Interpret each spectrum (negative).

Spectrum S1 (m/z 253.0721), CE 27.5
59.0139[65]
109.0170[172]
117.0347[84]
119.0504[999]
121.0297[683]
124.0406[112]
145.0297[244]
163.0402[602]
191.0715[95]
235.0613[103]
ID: C12H13O6-; most likely C12H14O6 as [M-H]-. No structure assigned.
Peak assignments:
m/z 59.0139 C2H3O2- (loss of C10H10O4)
m/z 117.0347 C8H5O- (loss of C4H8O5)
m/z 119.0504 C8H7O- (loss of C4H6O5)
m/z 121.0297 C7H5O2- (loss of C5H8O4)
m/z 145.0297 C9H5O2- (loss of C3H8O4)
m/z 163.0402 C9H7O3- (loss of C3H6O3)
m/z 191.0715 C11H11O3- (loss of CH2O3)
m/z 235.0613 C12H11O5- (loss of H2O)

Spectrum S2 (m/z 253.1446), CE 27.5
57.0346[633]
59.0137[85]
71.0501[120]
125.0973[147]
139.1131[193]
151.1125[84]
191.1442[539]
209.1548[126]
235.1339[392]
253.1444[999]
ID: C14H21O4-; most likely C14H22O4 as [M-H]-. No structure assigned.
Peak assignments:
m/z 57.0346 C3H5O- (loss of C11H16O3)
m/z 59.0137 C2H3O2- (loss of C12H18O2)
m/z 71.0501 C4H7O- (loss of C10H14O3)
m/z 125.0973 C8H13O- (loss of C6H8O3)
m/z 139.1131 C9H15O- (loss of C5H6O3)
m/z 151.1125 C10H15O- (loss of C4H6O3)
m/z 191.1442 C13H19O- (loss of CH2O3)
m/z 209.1548 C13H21O2- (loss of CO2)
m/z 235.1339 C14H19O3- (loss of H2O)
m/z 253.1444 precursor

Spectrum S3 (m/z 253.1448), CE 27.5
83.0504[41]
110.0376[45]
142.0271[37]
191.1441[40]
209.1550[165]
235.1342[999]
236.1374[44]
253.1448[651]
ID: Level 3: related to the [M-H]- ion of 5-(4-methyl-5-oxo-2H-furan-3-yl)pentanoic acid, CC1=C(CCCCC(=O)O)COC1=O, with +C4H8 (+56.0626 Da). So [M-H]- of C14H22O4. The link is tentative.
Peak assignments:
m/z 83.0504 C5H7O- (loss of C9H14O3)
m/z 191.1441 C13H19O- (loss of CH2O3)
m/z 209.1550 C13H21O2- (loss of CO2)
m/z 235.1342 C14H19O3- (loss of H2O)
m/z 253.1448 precursor

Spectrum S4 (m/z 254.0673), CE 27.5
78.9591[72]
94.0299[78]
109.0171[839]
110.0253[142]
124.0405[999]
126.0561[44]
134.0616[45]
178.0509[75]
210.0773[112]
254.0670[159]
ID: C11H12NO6-; most likely C11H13NO6 as [M-H]-. No structure assigned.
Peak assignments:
m/z 94.0299 C5H4NO- (loss of C6H8O5)
m/z 109.0171 C5H3NO2-•
m/z 110.0253 C5H4NO2- (loss of C6H8O4)
m/z 124.0405 C6H6NO2- (loss of C5H6O4)
m/z 126.0561 C6H8NO2- (loss of C5H4O4)
m/z 134.0616 C8H8NO- (loss of C3H4O5)
m/z 178.0509 C9H8NO3- (loss of C2H4O3)
m/z 210.0773 C10H12NO4- (loss of CO2)
m/z 254.0670 precursor

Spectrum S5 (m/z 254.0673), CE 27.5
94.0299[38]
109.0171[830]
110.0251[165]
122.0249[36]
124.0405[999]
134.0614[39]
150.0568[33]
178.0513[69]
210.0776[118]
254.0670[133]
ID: C11H12NO6-; most likely C11H13NO6 as [M-H]-. No structure assigned.
Peak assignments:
m/z 109.0171 C5H3NO2-•
m/z 110.0251 C5H4NO2- (loss of C6H8O4)
m/z 124.0405 C6H6NO2- (loss of C5H6O4)
m/z 178.0513 C9H8NO3- (loss of C2H4O3)
m/z 210.0776 C10H12NO4- (loss of CO2)
m/z 254.0670 precursor

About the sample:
Source given for the study: Lygodium japonicum
Instrument: Q Exactive
Dataset: Reference metabolome of Lygodium japonicum, several tissues, redundant spectra removed
